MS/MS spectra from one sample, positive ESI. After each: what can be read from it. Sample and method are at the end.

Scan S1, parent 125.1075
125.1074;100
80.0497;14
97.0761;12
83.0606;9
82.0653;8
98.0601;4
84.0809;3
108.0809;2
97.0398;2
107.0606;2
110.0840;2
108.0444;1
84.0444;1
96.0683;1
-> Ion formula C7H13N2+; adduct and structure open. tR 0.6 min.
Peaks:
125.1074: precursor
108.0809: C7H10N+ loss of NH3
97.0761: C5H9N2+ loss of C2H4
84.0809: C5H10N+ loss of C2H3N
83.0606: C4H7N2+ loss of C3H6
82.0653: C5H8N+ loss of C2H5N
80.0497: C5H6N+ loss of C2H7N

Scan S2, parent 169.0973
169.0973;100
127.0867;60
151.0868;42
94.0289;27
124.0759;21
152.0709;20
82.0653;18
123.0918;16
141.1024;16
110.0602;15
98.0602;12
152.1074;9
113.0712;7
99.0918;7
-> Ion formula C8H13N2O2+; adduct and structure open. tR 0.6 min.
Peaks:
169.0973: precursor
152.0709: C8H10NO2+ loss of NH3
151.0868: C8H11N2O+ loss of H2O
141.1024: C7H13N2O+ loss of CO
127.0867: C6H11N2O+ loss of C2H2O
124.0759: C7H10NO+ loss of CH3NO
123.0918: C7H11N2+ loss of CH2O2
113.0712: C5H9N2O+ loss of C3H4O
110.0602: C6H8NO+ loss of C2H5NO
99.0918: C5H11N2+ loss of C3H2O2
98.0602: C5H8NO+ loss of C3H5NO
94.0289: C5H4NO+ loss of C3H9NO
82.0653: C5H8N+ loss of C3H5NO2

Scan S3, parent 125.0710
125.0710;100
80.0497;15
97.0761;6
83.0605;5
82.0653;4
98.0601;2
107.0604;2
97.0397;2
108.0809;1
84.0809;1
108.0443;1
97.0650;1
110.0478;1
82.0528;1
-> Ion C6H9N2O+, likely [M+H]+ of C6H8N2O; structure open. tR 0.6 min.
Ranked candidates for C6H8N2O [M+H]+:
5-ethyl-1H-pyrimidin-2-one, CCc1cnc(=O)[nH]c1 0.10
5-prop-2-enyl-1H-imidazol-4-ol, C=CCc1[nH]cnc1O 0.04
none of these 0.86
Peaks:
125.0710: precursor
108.0443: C6H6NO+ loss of NH3
107.0604: C6H7N2+ loss of H2O
98.0601: C5H8NO+ loss of HCN
97.0761: C5H9N2+ loss of CO
97.0397: C4H5N2O+ loss of C2H4
83.0605: C4H7N2+ loss of C2H2O
82.0653: C5H8N+ loss of HNCO
80.0497: C5H6N+ loss of CH3NO

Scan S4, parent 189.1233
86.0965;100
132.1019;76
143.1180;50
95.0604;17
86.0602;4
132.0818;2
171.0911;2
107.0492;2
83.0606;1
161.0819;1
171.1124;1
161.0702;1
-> Ion C8H17N2O3+, likely [M+H]+ of C8H16N2O3; structure open. Likely class: Carboxylic acids and derivatives. tR 0.7 min.
Ranked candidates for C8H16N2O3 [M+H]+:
Gly-Ile, CCC(C)C(NC(=O)CN)C(=O)O 0.15
Gly-Leu, CC(C)CC(NC(=O)CN)C(=O)O 0.12
none of these 0.73
Peaks:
143.1180: C7H15N2O+ loss of CH2O2
132.1019: C6H14NO2+ loss of C2H3NO
95.0604: C5H7N2+ loss of C3H10O3
86.0965: C5H12N+ loss of C3H5NO3
86.0602: C4H8NO+ loss of C4H9NO2

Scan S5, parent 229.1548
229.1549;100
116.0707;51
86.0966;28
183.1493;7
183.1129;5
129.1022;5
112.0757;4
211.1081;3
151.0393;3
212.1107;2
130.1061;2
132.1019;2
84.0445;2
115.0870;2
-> Ion C11H21N2O3+, likely [M+H]+ of C11H20N2O3; structure open. Likely class: Carboxylic acids and derivatives. tR 0.7 min.
Ranked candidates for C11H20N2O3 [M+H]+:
Leucylproline, CC(C)CC(N)C(=O)N1CCCC1C(=O)O 0.05
Pro-ile, CCC(C)C(NC(=O)C1CCCN1)C(=O)O 0.04
H-Ile-Pro-OH, CCC(C)C(N)C(=O)N1CCCC1C(=O)O 0.04
none of these 0.87
Peaks:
229.1549: precursor
183.1493: C10H19N2O+ loss of CH2O2
183.1129: C9H15N2O2+ loss of C2H6O
132.1019: C6H14NO2+ loss of C5H7NO
129.1022: C6H13N2O+ loss of C5H8O2
116.0707: C5H10NO2+ loss of C6H11NO
115.0870: C5H11N2O+ loss of C6H10O2
112.0757: C6H10NO+ loss of C5H11NO2
86.0966: C5H12N+ loss of C6H9NO3
84.0445: C4H6NO+ loss of C7H15NO2

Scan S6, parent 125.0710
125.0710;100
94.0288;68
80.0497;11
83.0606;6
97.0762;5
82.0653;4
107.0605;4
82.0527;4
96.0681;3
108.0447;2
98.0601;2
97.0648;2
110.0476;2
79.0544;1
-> Ion formula C6H9N2O+; adduct and structure open. tR 0.7 min.
Peaks:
125.0710: precursor
107.0605: C6H7N2+ loss of H2O
97.0762: C5H9N2+ loss of CO
94.0288: C5H4NO+ loss of CH5N
83.0606: C4H7N2+ loss of C2H2O
82.0653: C5H8N+ loss of HNCO
80.0497: C5H6N+ loss of CH3NO

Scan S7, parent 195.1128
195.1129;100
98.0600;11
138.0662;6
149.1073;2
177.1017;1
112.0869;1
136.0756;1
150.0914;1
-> Ion formula C10H15N2O2+; adduct and structure open. tR 0.8 min.
Peaks:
195.1129: precursor
177.1017: C10H13N2O+ loss of H2O
150.0914: C9H12NO+ loss of CH3NO
149.1073: C9H13N2+ loss of CH2O2
136.0756: C8H10NO+ loss of C2H5NO
98.0600: C5H8NO+ loss of C5H7NO

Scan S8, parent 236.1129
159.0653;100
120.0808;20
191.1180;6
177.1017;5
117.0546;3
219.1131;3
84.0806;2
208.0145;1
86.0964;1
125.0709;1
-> Ion formula C9H18NO6+; adduct and structure open. tR 0.8 min.
Peaks:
159.0653: C7H11O4+ loss of C2H7NO2

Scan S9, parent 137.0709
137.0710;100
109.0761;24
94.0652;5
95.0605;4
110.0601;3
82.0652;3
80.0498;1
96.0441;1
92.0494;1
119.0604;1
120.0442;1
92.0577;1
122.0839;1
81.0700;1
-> Ion formula C7H9N2O+; adduct and structure open. tR 0.8 min.
Peaks:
137.0710: precursor
110.0601: C6H8NO+ loss of HCN
109.0761: C6H9N2+ loss of CO
96.0441: C5H6NO+ loss of C2H3N
95.0605: C5H7N2+ loss of C2H2O
94.0652: C6H8N+ loss of HNCO
92.0494: C6H6N+ loss of CH3NO
82.0652: C5H8N+ loss of C2HNO
80.0498: C5H6N+ loss of C2H3NO

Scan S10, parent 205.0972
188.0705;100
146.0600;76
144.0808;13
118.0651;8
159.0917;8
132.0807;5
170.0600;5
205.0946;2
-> C11H12N2O2, seen as [M+H]+. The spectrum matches Tryptophan, NC(Cc1c[nH]c2ccccc12)C(=O)O (MSI level 2). The isomer O=C(O)CNCc1c[nH]c2ccccc12 fits about as well. Belongs to Organoheterocyclic compounds > Indoles and derivatives. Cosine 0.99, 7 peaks. tR 0.8 min.
Peaks:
188.0705: C11H10NO2+ loss of NH3
170.0600: C11H8NO+ loss of H2O + NH3
159.0917: C10H11N2+ loss of CH2O2
146.0600: C9H8NO+ loss of C2H5NO
144.0808: C10H10N+ loss of CH3NO2
132.0807: C9H10N+ loss of C2H3NO2
118.0651: C8H8N+ loss of C3H5NO2

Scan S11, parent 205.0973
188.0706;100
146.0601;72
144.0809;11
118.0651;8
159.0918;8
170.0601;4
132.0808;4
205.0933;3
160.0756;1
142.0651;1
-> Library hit: Tryptophan; C11H12N2O2; [M+H]+; NC(Cc1c[nH]c2ccccc12)C(=O)O. Alternative with the same formula: O=C(O)CNCc1c[nH]c2ccccc12. Compound class: Organoheterocyclic compounds / Indoles and derivatives. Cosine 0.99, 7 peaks. tR 0.9 min.
Peaks:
188.0706: C11H10NO2+ loss of NH3
170.0601: C11H8NO+ loss of H2O + NH3
160.0756: C10H10NO+ loss of CH3NO
159.0918: C10H11N2+ loss of CH2O2
146.0601: C9H8NO+ loss of C2H5NO
144.0809: C10H10N+ loss of CH3NO2
142.0651: C10H8N+ loss of CH5NO2
132.0808: C9H10N+ loss of C2H3NO2
118.0651: C8H8N+ loss of C3H5NO2

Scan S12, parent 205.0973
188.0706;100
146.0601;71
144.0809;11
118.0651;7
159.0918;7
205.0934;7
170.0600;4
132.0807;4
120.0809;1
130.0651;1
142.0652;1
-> Putatively Tryptophan (C11H12N2O2, [M+H]+): NC(Cc1c[nH]c2ccccc12)C(=O)O Could also be O=C(O)CNCc1c[nH]c2ccccc12. (Organoheterocyclic compounds / Indoles and derivatives). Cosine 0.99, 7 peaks. tR 1.0 min.
Peaks:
188.0706: C11H10NO2+ loss of NH3
170.0600: C11H8NO+ loss of H2O + NH3
159.0918: C10H11N2+ loss of CH2O2
146.0601: C9H8NO+ loss of C2H5NO
144.0809: C10H10N+ loss of CH3NO2
142.0652: C10H8N+ loss of CH5NO2
132.0807: C9H10N+ loss of C2H3NO2
130.0651: C9H8N+ loss of C2H5NO2
118.0651: C8H8N+ loss of C3H5NO2

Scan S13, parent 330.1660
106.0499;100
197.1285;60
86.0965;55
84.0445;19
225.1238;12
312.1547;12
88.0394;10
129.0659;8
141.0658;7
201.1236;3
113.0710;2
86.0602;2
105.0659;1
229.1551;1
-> Ion formula C14H24N3O6+; adduct and structure open. Likely class: Carboxylic acids and derivatives. tR 1.2 min.
Ranked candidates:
Glu-Leu-Ser, CC(C)CC(NC(=O)C(N)CCC(=O)O)C(=O)NC(CO)C(=O)O as [M+H-H2O]+ 0.12
CC(C)CC(NC(=O)C1CCC(=O)N1)C(=O)NC(CO)C(=O)O as [M+H]+ (in silico) 0.07
Glu-Ile-Ser, CCC(C)C(NC(=O)C(N)CCC(=O)O)C(=O)NC(CO)C(=O)O as [M+H-H2O]+ 0.04
none of these 0.77
Peaks:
312.1547: C14H22N3O5+ loss of H2O
225.1238: C11H17N2O3+ loss of C3H7NO3
197.1285: C10H17N2O2+ loss of C4H7NO4
141.0658: C6H9N2O2+ loss of C8H15NO4
129.0659: C5H9N2O2+
106.0499: C3H8NO3+
88.0394: C3H6NO2+
86.0965: C5H12N+
84.0445: C4H6NO+

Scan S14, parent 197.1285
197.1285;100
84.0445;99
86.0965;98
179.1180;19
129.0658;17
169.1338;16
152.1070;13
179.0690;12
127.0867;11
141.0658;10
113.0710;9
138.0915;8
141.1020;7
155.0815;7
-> Level 3: related to the [M+H]+ ion of a known compound, C=CC=CC(=O)NCCCCCN, with +O -H2 (+13.9793 Da). Ion C10H17N2O2+, neutral C10H16N2O2. Treat the relationship as a lead only. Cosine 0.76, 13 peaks. May be an in-source fragment of S13. tR 1.2 min.
Peaks:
197.1285: precursor
179.1180: C10H15N2O+ loss of H2O
169.1338: C9H17N2O+ loss of CO
155.0815: C7H11N2O2+ loss of C3H6
152.1070: C9H14NO+ loss of CH3NO
141.1020: C7H13N2O+ loss of C3H4O
141.0658: C6H9N2O2+ loss of C4H8
138.0915: C8H12NO+ loss of C2H5NO
127.0867: C6H11N2O+ loss of C4H6O
113.0710: C5H9N2O+ loss of C5H8O
86.0965: C5H12N+ loss of C5H5NO2
84.0445: C4H6NO+ loss of C6H11NO

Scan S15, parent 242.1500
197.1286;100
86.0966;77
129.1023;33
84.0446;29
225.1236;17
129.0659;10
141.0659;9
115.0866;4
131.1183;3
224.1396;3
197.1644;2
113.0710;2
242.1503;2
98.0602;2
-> Ion formula C11H20N3O3+; adduct and structure open. Likely class: Carboxylic acids and derivatives. tR 1.4 min.
Ranked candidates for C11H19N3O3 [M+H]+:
CC(C)CC1NC(=O)C(CCC(N)=O)NC1=O 0.30
CC(C)CC(NC(=O)C1CCC(=O)N1)C(N)=O 0.06
CC(C)CC(N)C(=O)NC(=O)C1CCC(=O)N1 (in silico) 0.03
none of these 0.61
Peaks:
242.1503: precursor
225.1236: C11H17N2O3+ loss of NH3
197.1286: C10H17N2O2+ loss of CH3NO
141.0659: C6H9N2O2+ loss of C5H11NO
129.1023: C6H13N2O+ loss of C5H7NO2
129.0659: C5H9N2O2+ loss of C6H11NO
86.0966: C5H12N+ loss of C6H8N2O3
84.0446: C4H6NO+ loss of C7H14N2O2

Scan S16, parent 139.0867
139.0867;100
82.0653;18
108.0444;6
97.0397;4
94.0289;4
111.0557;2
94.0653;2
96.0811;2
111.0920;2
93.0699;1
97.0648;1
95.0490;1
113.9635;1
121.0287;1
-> Ion formula C7H11N2O+; adduct and structure open. tR 1.5 min.
Peaks:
139.0867: precursor
111.0920: C6H11N2+ loss of CO
111.0557: C5H7N2O+ loss of C2H4
108.0444: C6H6NO+ loss of CH5N
97.0648: C6H9O+ loss of CH2N2
97.0397: C4H5N2O+ loss of C3H6
96.0811: C6H10N+ loss of HNCO
95.0490: C6H7O+ loss of CH4N2
94.0653: C6H8N+ loss of CH3NO
94.0289: C5H4NO+ loss of C2H7N
82.0653: C5H8N+ loss of C2H3NO

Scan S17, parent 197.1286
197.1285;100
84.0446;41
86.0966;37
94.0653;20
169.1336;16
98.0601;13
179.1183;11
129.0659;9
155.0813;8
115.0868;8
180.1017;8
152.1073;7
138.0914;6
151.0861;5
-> Ion formula C10H17N2O2+; adduct and structure open. tR 1.5 min.
Peaks:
197.1285: precursor
180.1017: C10H14NO2+ loss of NH3
179.1183: C10H15N2O+ loss of H2O
169.1336: C9H17N2O+ loss of CO
155.0813: C7H11N2O2+ loss of C3H6
152.1073: C9H14NO+ loss of CH3NO
151.0861: C8H11N2O+ loss of C2H6O
138.0914: C8H12NO+ loss of C2H5NO
129.0659: C5H9N2O2+ loss of C5H8
115.0868: C5H11N2O+ loss of C5H6O
98.0601: C5H8NO+ loss of C5H9NO
94.0653: C6H8N+ loss of C4H9NO2
86.0966: C5H12N+ loss of C5H5NO2
84.0446: C4H6NO+ loss of C6H11NO

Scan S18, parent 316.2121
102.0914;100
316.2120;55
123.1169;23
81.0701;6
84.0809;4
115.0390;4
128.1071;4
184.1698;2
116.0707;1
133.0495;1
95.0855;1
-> Ion C16H30NO5+, likely [M+H]+ of C16H29NO5; structure open. Likely class: Fatty Acyls. tR 1.6 min.
Ranked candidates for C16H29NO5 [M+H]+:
COC(=O)CCC(=O)OCCN1C(C)(C)CC(O)CC1(C)C 0.11
CC1(C)CC(OC(=O)CCCC(=O)O)CC(C)(C)N1CCO (in silico) 0.03
COC(=O)CCC(=O)OC1CC(C)(C)N(CCO)C(C)(C)C1 (in silico) 0.03
none of these 0.83
Peaks:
316.2120: precursor
123.1169: C9H15+ loss of C7H15NO5
102.0914: C5H12NO+
81.0701: C6H9+

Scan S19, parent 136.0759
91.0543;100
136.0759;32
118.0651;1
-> Ion formula C8H10NO+; adduct and structure open. Likely class: Benzene and substituted derivatives. tR 1.6 min.
Peaks:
136.0759: precursor
91.0543: C7H7+ loss of CH3NO

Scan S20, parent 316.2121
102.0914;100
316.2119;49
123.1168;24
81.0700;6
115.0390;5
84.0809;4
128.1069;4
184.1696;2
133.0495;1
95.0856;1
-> Ion C16H30NO5+, likely [M+H]+ of C16H29NO5; structure open. Likely class: Fatty Acyls. tR 1.7 min.
Ranked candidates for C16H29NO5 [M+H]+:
COC(=O)CCC(=O)OCCN1C(C)(C)CC(O)CC1(C)C 0.11
CC1(C)CC(OC(=O)CCCC(=O)O)CC(C)(C)N1CCO (in silico) 0.03
COC(=O)CCC(=O)OC1CC(C)(C)N(CCO)C(C)(C)C1 (in silico) 0.03
none of these 0.83
Peaks:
316.2119: precursor
123.1168: C9H15+ loss of C7H15NO5
115.0390: C5H7O3+
102.0914: C5H12NO+
84.0809: C5H10N+
81.0700: C6H9+

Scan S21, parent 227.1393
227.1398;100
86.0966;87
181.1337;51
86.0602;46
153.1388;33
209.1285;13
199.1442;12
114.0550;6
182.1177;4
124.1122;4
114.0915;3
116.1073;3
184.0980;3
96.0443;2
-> Ion C11H19N2O3+, likely [M+H]+ of C11H18N2O3; structure open. Likely class: Carboxylic acids and derivatives. tR 1.7 min.
Ranked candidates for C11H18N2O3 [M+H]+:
CC(C)CC1NC(=O)C2C(O)CCN2C1=O 0.27
cyclo(L-Leu-L-4-Hyp), CC(C)CC1NC(=O)C2CC(O)CN2C1=O 0.12
cyclo(2-Hydroxy-Pro-Leu), CC(C)CC1NC(=O)C2(O)CCCN2C1=O 0.09
CCC(C)C1NC(=O)C2C(O)CCN2C1=O 0.06
CC(C)CC1N=C(O)C2CCC(O)N2C1=O 0.06
none of these 0.40
Peaks:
227.1398: precursor
209.1285: C11H17N2O2+ loss of H2O
199.1442: C10H19N2O2+ loss of CO
182.1177: C10H16NO2+ loss of CH3NO
181.1337: C10H17N2O+ loss of CH2O2
153.1388: C9H17N2+ loss of C2H2O3
124.1122: C8H14N+ loss of C3H5NO3
114.0550: C5H8NO2+ loss of C6H11NO
86.0966: C5H12N+ loss of C6H7NO3
86.0602: C4H8NO+ loss of C7H11NO2

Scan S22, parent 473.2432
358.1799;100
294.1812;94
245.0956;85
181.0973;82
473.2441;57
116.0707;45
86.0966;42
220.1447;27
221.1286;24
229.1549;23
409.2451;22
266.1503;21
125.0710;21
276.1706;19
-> Ion C21H37N4O6S+, likely [M+H]+ of C21H36N4O6S; structure open. Likely class: Polypeptides. tR 1.8 min.
Ranked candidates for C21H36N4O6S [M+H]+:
CC(C)CC(NC(=O)C1CCCN1C(=O)C(N)CCS(C)=O)C(=O)N1CCCC1C(=O)O (in silico) 0.15
CCC(C)C(NC(=O)C1CCCN1C(=O)C(N)CCS(C)=O)C(=O)N1CCCC1C(=O)O (in silico) 0.05
none of these 0.80
Peaks:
473.2441: precursor
409.2451: C20H33N4O5+ loss of CH4OS
358.1799: C16H28N3O4S+ loss of C5H9NO2
294.1812: C15H24N3O3+ loss of C6H13NO3S
276.1706: C15H22N3O2+ loss of C6H15NO4S
266.1503: C13H20N3O3+
229.1549: C11H21N2O3+
221.1286: C12H17N2O2+
220.1447: C12H18N3O+
181.0973: C9H13N2O2+
125.0710: C6H9N2O+
116.0707: C5H10NO2+
86.0966: C5H12N+

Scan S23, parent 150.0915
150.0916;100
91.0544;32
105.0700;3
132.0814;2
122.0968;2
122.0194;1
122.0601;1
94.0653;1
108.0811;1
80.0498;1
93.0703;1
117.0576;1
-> Ion formula C9H12NO+; adduct and structure open. Likely class: Benzene and substituted derivatives. tR 1.9 min.
Peaks:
150.0916: precursor
132.0814: C9H10N+ loss of H2O
122.0968: C8H12N+ loss of CO
105.0700: C8H9+ loss of CH3NO
91.0544: C7H7+ loss of C2H5NO

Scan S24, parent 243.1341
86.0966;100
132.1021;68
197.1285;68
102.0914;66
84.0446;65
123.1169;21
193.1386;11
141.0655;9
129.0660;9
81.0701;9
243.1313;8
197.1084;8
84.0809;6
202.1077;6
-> Ion formula C11H19N2O4+; adduct and structure open. Likely class: Carboxylic acids and derivatives. tR 1.9 min.
Ranked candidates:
Pyroglutamylleucine, CC(C)CC(NC(=O)C1CCC(=O)N1)C(=O)O as [M+H]+ 0.22
CC(C)CC1NC(=O)C(CCC(=O)O)NC1=O as [M+H]+ 0.11
Glu-Leu, CC(C)CC(NC(=O)C(N)CCC(=O)O)C(=O)O as [M+H-H2O]+ 0.06
PyroglutamylIsoleucine, CCC(C)C(NC(=O)C1CCC(=O)N1)C(=O)O as [M+H]+ 0.04
none of these 0.57
Peaks:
243.1313: precursor
202.1077: C9H16NO4+ loss of C2H3N
197.1285: C10H17N2O2+ loss of CH2O2
141.0655: C6H9N2O2+ loss of C5H10O2
132.1021: C6H14NO2+ loss of C5H5NO2
129.0660: C5H9N2O2+ loss of C6H10O2
123.1169: C9H15+ loss of C2H4N2O4
102.0914: C5H12NO+ loss of C6H7NO3
86.0966: C5H12N+ loss of C6H7NO4
84.0809: C5H10N+ loss of C6H9NO4
84.0446: C4H6NO+ loss of C7H13NO3
81.0701: C6H9+ loss of C5H10N2O4

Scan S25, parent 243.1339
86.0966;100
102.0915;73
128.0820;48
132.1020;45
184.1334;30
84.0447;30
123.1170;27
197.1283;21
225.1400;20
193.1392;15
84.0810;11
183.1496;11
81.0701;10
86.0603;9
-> Ion formula C11H19N2O4+; adduct and structure open. Likely class: Carboxylic acids and derivatives. tR 2.0 min.
Ranked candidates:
Pyroglutamylleucine, CC(C)CC(NC(=O)C1CCC(=O)N1)C(=O)O as [M+H]+ 0.22
CC(C)CC1NC(=O)C(CCC(=O)O)NC1=O as [M+H]+ 0.11
Glu-Leu, CC(C)CC(NC(=O)C(N)CCC(=O)O)C(=O)O as [M+H-H2O]+ 0.06
PyroglutamylIsoleucine, CCC(C)C(NC(=O)C1CCC(=O)N1)C(=O)O as [M+H]+ 0.04
none of these 0.57
Peaks:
197.1283: C10H17N2O2+ loss of CH2O2
184.1334: C10H18NO2+ loss of CHNO2
132.1020: C6H14NO2+ loss of C5H5NO2
123.1170: C9H15+ loss of C2H4N2O4
102.0915: C5H12NO+ loss of C6H7NO3
86.0966: C5H12N+ loss of C6H7NO4
86.0603: C4H8NO+ loss of C7H11NO3
84.0810: C5H10N+ loss of C6H9NO4
84.0447: C4H6NO+ loss of C7H13NO3
81.0701: C6H9+ loss of C5H10N2O4

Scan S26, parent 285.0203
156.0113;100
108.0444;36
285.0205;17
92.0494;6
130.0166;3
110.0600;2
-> [M+H]+ of Sulfachloropyridazine (C10H9ClN4O2S); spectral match. Nc1ccc(S(=O)(=O)Nc2ccc(Cl)nn2)cc1. Class: Benzene and substituted derivatives. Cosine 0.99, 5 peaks. tR 2.2 min.
Peaks:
285.0205: precursor
156.0113: C6H6NO2S+ from *S(=O)(=O)c1ccc(N)cc1
130.0166: C4H5ClN3+ from *Nc1ccc(Cl)nn1
110.0600: C6H8NO+ loss of C4H2ClN3OS
108.0444: C6H6NO+ loss of C4H4ClN3OS
92.0494: C6H6N+ from *c1ccc(N)cc1

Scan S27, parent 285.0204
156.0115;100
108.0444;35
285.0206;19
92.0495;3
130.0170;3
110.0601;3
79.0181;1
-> C10H9ClN4O2S, seen as [M+H]+. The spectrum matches Sulfachloropyridazine, Nc1ccc(S(=O)(=O)Nc2ccc(Cl)nn2)cc1 (MSI level 2). (Benzenoids > Benzene and substituted derivatives). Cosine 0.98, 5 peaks. tR 2.4 min.
Peaks:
285.0206: precursor
156.0115: C6H6NO2S+ from *S(=O)(=O)c1ccc(N)cc1
130.0170: C4H5ClN3+ from *Nc1ccc(Cl)nn1
110.0601: C6H8NO+ loss of C4H2ClN3OS
108.0444: C6H6NO+ loss of C4H4ClN3OS
92.0495: C6H6N+ from *c1ccc(N)cc1

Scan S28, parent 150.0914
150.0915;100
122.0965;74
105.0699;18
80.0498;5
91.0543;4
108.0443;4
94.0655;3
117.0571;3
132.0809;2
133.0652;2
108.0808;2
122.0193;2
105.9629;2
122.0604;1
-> Ion formula C9H12NO+; adduct and structure open. tR 2.5 min.
Peaks:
150.0915: precursor
122.0965: C8H12N+ loss of CO
108.0443: C6H6NO+ loss of C3H6
105.0699: C8H9+ loss of CH3NO
94.0655: C6H8N+ loss of C3H4O
91.0543: C7H7+ loss of C2H5NO
80.0498: C5H6N+ loss of C4H6O

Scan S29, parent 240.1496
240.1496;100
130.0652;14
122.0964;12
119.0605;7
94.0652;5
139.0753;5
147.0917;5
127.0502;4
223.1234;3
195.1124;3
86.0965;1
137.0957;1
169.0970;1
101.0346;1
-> Ion C15H18N3+, likely [M+H]+ of C15H17N3; structure open. tR 2.6 min.
Ranked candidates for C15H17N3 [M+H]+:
1-(3-ethylphenyl)-2-phenylguanidine, CCc1cccc(NC(N)=Nc2ccccc2)c1 0.04
2-(2,3-dimethylphenyl)-1-phenylguanidine, Cc1cccc(N=C(N)Nc2ccccc2)c1C 0.03
2-(2,4-dimethylphenyl)-1-phenylguanidine, Cc1ccc(N=C(N)Nc2ccccc2)c(C)c1 0.03
none of these 0.90
Peaks:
240.1496: precursor
223.1234: C15H15N2+ loss of NH3
147.0917: C9H11N2+ loss of C6H7N
130.0652: C9H8N+ loss of C6H10N2
122.0964: C8H12N+ loss of C7H6N2
119.0605: C7H7N2+ loss of C8H11N
94.0652: C6H8N+ loss of C9H10N2
86.0965: C5H12N+ loss of C10H6N2

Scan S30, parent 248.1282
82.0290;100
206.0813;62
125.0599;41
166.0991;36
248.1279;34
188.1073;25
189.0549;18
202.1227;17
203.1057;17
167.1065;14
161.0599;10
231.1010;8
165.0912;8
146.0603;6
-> Ion C14H18NO3+, likely [M+H]+ of C14H17NO3; structure open. tR 2.7 min.
Peaks:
248.1279: precursor
231.1010: C14H15O3+ loss of NH3
206.0813: C11H12NO3+ loss of C3H6
202.1227: C13H16NO+ loss of CH2O2
189.0549: C11H9O3+ loss of C3H9N
188.1073: C12H14NO+ loss of C2H4O2
167.1065: C10H15O2+ loss of C4H3NO
166.0991: C10H14O2+•
165.0912: C10H13O2+ loss of C4H5NO
161.0599: C10H9O2+ loss of C4H9NO
146.0603: C9H8NO+ loss of C5H10O2
125.0599: C7H9O2+ loss of C7H9NO
82.0290: C4H4NO+ loss of C10H14O2

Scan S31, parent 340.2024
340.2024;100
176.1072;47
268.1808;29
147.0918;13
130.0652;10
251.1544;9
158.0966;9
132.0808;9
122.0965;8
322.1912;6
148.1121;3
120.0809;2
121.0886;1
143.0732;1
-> Ion C20H26N3O2+, likely [M+H]+ of C20H25N3O2; structure open. tR 2.8 min.
Peaks:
340.2024: precursor
322.1912: C20H24N3O+ loss of H2O
268.1808: C17H22N3+ loss of C3H4O2
251.1544: C17H19N2+ loss of C3H7NO2
176.1072: C11H14NO+ loss of C9H12N2O
158.0966: C11H12N+ loss of C9H14N2O2
148.1121: C10H14N+ loss of C10H12N2O2
147.0918: C9H11N2+ loss of C11H15NO2
132.0808: C9H10N+
130.0652: C9H8N+
122.0965: C8H12N+

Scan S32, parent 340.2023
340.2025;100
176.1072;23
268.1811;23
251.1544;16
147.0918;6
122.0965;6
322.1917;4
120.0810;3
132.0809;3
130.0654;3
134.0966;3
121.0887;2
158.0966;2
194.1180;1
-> Ion C20H26N3O2+, likely [M+H]+ of C20H25N3O2; structure open. tR 3.0 min.
Peaks:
340.2025: precursor
322.1917: C20H24N3O+ loss of H2O
268.1811: C17H22N3+ loss of C3H4O2
251.1544: C17H19N2+ loss of C3H7NO2
194.1180: C11H16NO2+ loss of C9H10N2
176.1072: C11H14NO+ loss of C9H12N2O
158.0966: C11H12N+ loss of C9H14N2O2
147.0918: C9H11N2+ loss of C11H15NO2
134.0966: C9H12N+
132.0809: C9H10N+
130.0654: C9H8N+
122.0965: C8H12N+
120.0810: C8H10N+

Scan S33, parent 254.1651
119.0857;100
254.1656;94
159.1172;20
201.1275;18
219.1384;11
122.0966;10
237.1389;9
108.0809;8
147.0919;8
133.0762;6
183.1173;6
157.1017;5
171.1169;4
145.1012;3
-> Ion C16H20N3+, likely [M+H]+ of C16H19N3; structure open. Likely class: Benzene and substituted derivatives. tR 3.0 min.
Ranked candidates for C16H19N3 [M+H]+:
2-(2,6-dimethylphenyl)-1-(2-methylphenyl)guanidine, Cc1ccccc1NC(N)=Nc1c(C)cccc1C 0.12
1-(2,3-dimethylphenyl)-2-(2-methylphenyl)guanidine, Cc1ccccc1N=C(N)Nc1cccc(C)c1C 0.05
none of these 0.83
Peaks:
254.1656: precursor
237.1389: C16H17N2+ loss of NH3
183.1173: C14H15+ loss of C2H5N3
171.1169: C13H15+ loss of C3H5N3
159.1172: C12H15+ loss of C4H5N3
157.1017: C12H13+ loss of C4H7N3
147.0919: C9H11N2+ loss of C7H9N
133.0762: C8H9N2+ loss of C8H11N
122.0966: C8H12N+ loss of C8H8N2
119.0857: C9H11+ loss of C7H9N3
108.0809: C7H10N+ loss of C9H10N2

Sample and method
Species: Homo sapiens
MS platform: Q Exactive
Preparation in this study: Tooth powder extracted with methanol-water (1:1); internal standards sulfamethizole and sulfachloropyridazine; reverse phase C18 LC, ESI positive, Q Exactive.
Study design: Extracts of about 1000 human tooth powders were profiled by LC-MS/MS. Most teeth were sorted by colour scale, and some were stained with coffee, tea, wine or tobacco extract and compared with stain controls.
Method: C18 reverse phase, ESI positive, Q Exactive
Material: tooth powder
Extract: methanol-water (1:1)
Clinical group: no disease reported
Study: phase2 1000 teeth
